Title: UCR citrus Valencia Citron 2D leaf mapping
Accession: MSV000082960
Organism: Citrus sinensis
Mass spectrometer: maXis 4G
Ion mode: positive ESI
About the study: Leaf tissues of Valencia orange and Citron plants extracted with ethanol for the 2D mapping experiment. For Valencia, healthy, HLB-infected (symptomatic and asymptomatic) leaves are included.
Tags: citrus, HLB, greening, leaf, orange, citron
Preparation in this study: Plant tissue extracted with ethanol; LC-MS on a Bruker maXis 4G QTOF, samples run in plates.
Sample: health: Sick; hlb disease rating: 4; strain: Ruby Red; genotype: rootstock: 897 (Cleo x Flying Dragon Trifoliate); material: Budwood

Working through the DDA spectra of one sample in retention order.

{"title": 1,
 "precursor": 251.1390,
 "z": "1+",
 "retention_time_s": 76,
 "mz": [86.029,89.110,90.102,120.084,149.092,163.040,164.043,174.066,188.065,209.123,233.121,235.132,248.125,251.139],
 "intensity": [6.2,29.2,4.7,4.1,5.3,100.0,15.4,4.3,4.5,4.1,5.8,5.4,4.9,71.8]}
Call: Peaks explained: 163.040 C9H7O3+, 149.092 C5H13N2O3+. Ion C13H19N2O3+, likely [M+H]+ of C13H18N2O3; structure open. (p = 0.92).
Structure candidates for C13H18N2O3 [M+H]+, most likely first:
- Caffeoyl putrescin, NCCCCNC(=O)C=Cc1ccc(O)c(O)c1: 0.36
- other: 0.64

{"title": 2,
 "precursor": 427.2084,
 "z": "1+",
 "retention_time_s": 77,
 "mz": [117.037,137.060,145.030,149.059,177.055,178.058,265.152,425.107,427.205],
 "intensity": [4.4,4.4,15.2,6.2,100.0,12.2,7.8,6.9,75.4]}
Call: Fragment formulas: 177.055 C10H9O3+, 149.059 C9H9O2+, 137.060 C8H9O2+. Ion C20H31N2O8+, likely [M+H]+ of C20H30N2O8; structure open. Class: Organooxygen compounds. (p = 0.94).
Structure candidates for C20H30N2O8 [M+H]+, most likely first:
- COc1cc(C=CC(=O)NCCCCN)ccc1OC1OC(CO)C(O)C(O)C1O (in silico): 0.23
- other: 0.77

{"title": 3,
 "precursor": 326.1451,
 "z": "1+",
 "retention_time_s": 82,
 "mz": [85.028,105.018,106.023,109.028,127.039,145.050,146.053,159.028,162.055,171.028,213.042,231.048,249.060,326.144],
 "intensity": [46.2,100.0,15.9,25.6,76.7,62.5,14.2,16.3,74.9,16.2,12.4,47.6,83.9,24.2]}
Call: The ion is C12H24NO9+. (p = 0.99)

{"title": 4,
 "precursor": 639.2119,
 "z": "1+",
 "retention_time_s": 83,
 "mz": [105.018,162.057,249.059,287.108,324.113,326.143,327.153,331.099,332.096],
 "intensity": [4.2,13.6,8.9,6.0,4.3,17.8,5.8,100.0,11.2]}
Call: Ion C24H40NaO18+, likely [2M+Na]+ of C12H20O9; structure open. This ion alone may not settle the call. (p = 0.91)

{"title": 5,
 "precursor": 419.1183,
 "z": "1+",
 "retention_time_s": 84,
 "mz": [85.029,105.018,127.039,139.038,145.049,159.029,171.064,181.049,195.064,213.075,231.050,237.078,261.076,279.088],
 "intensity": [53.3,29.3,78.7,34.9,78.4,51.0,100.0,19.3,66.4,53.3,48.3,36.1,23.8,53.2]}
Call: Main product ions: 171.064 C8H11O4+, 145.049 C6H9O4+, 127.039 C6H7O3+. Ion C17H23O12+, likely [M+H]+ of C17H22O12; structure open. Class: Organooxygen compounds. (p = 0.99).
Structure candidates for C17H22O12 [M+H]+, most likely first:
- COc1cc(OC2OC(COC(=O)CC(=O)O)C(O)C(O)C2O)cc(OC)c1O (in silico): 0.10
- COc1cc(OC2OC(COC(=O)CC(=O)O)C(O)C(O)C2O)cc(O)c1OC (in silico): 0.03
- other: 0.87

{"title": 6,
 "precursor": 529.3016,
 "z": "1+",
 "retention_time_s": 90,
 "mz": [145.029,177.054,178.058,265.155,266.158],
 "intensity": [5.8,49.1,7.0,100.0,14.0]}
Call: Peaks explained: 265.155 C14H21N2O3+, 177.054 C10H9O3+, 145.029 C9H5O2+. The ion is C28H41N4O6+. Class: Cinnamic acids and derivatives. (p = 0.99)

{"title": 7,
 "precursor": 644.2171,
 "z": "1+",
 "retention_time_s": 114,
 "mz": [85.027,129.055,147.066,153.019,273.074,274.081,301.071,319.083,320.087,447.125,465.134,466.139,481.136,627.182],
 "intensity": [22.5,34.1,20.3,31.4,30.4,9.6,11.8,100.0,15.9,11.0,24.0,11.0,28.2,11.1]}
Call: Fragment formulas: 301.071 C16H13O6+, 153.019 C7H5O4+, 147.066 C6H11O4+, 129.055 C6H9O3+. The ion is C28H38NO16+. Class: Flavonoids. (p = 0.99)

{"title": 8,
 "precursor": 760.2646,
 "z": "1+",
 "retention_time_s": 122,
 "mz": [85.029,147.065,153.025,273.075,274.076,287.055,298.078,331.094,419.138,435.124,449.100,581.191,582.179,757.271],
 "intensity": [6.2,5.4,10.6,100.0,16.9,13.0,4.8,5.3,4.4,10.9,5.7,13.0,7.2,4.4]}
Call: Main product ions: 581.191 C20H37O19+, 287.055 C15H11O6+, 274.076 C7H16NO10+, 273.075 C15H13O5+, 147.065 C6H11O4+, 85.029 C4H5O2+. Ion C33H46NO19+, likely [M+NH4]+ of C33H42O19; structure open. Class: Flavonoids. (p = 0.91).
Structure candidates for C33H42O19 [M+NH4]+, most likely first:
- CC1OC(OCC2OC(Oc3cc(O)c4c(c3)OC(c3ccc(OC5OC(CO)C(O)C(O)C5O)cc3)CC4=O)C(O)C(O)C2O)C(O)C(O)C1O: 0.07
- CC1OC(OC2C(Oc3cc(O)c4c(c3)OC(c3ccc(OC5OC(CO)C(O)C(O)C5O)cc3)CC4=O)OC(CO)C(O)C2O)C(O)C(O)C1O: 0.06
- CC1OC(OC2C(Oc3cc(O)c4c(c3)OC(c3ccc(O)cc3)CC4=O)OC(CO)C(O)C2O)C(O)C(O)C1OC1OC(CO)C(O)C(O)C1O: 0.05
- CC1OC(OC2C(Oc3cc(O)c4c(c3)OC(c3ccc(O)cc3)CC4=O)OC(CO)C(O)C2O)C(OC2OC(CO)C(O)C(O)C2O)C(O)C1O: 0.04
- other: 0.78

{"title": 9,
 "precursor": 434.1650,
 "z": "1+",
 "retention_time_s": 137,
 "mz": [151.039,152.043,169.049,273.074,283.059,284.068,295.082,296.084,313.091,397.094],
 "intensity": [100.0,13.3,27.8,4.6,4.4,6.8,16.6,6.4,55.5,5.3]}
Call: Main product ions: 313.091 C14H17O8+, 273.074 C15H13O5+, 169.049 C8H9O4+, 151.039 C8H7O3+. Ion C18H28NO11+, likely [M+NH4]+ of C18H24O11; structure open. Class: Tannins. (p = 0.96).
Structure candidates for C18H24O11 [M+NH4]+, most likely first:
- COc1cc(C(=O)OCC2OC(OC(C)(C)C(=O)O)C(O)C(O)C2O)ccc1O (in silico): 0.21
- other: 0.79

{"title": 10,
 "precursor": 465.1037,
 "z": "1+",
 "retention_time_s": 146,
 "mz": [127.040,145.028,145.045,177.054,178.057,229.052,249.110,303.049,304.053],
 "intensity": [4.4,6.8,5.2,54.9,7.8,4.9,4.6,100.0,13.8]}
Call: Fragments: 303.049 C15H11O7+, 177.054 C10H9O3+, 145.028 C9H5O2+, 127.040 C6H7O3+. The ion is C21H21O12+. Class: Flavonoids. (p = 0.99)

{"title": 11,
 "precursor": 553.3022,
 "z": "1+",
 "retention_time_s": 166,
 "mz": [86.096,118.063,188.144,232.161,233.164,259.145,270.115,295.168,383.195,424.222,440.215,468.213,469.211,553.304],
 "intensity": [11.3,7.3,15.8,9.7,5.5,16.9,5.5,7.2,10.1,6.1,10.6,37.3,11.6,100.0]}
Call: Main product ions: 468.213 C25H30N3O6+, 424.222 C24H30N3O4+, 383.195 C22H27N2O4+, 259.145 C15H19N2O2+, 188.144 C13H18N+, 86.096 C5H12N+. The ion is C30H41N4O6+. (p = 0.93)

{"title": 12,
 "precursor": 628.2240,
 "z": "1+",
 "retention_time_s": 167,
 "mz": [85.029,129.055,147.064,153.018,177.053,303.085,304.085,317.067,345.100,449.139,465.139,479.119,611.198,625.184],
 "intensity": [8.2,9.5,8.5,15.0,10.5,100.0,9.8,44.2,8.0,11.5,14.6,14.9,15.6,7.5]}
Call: The ion is C28H38NO15+. (p = 1.00)
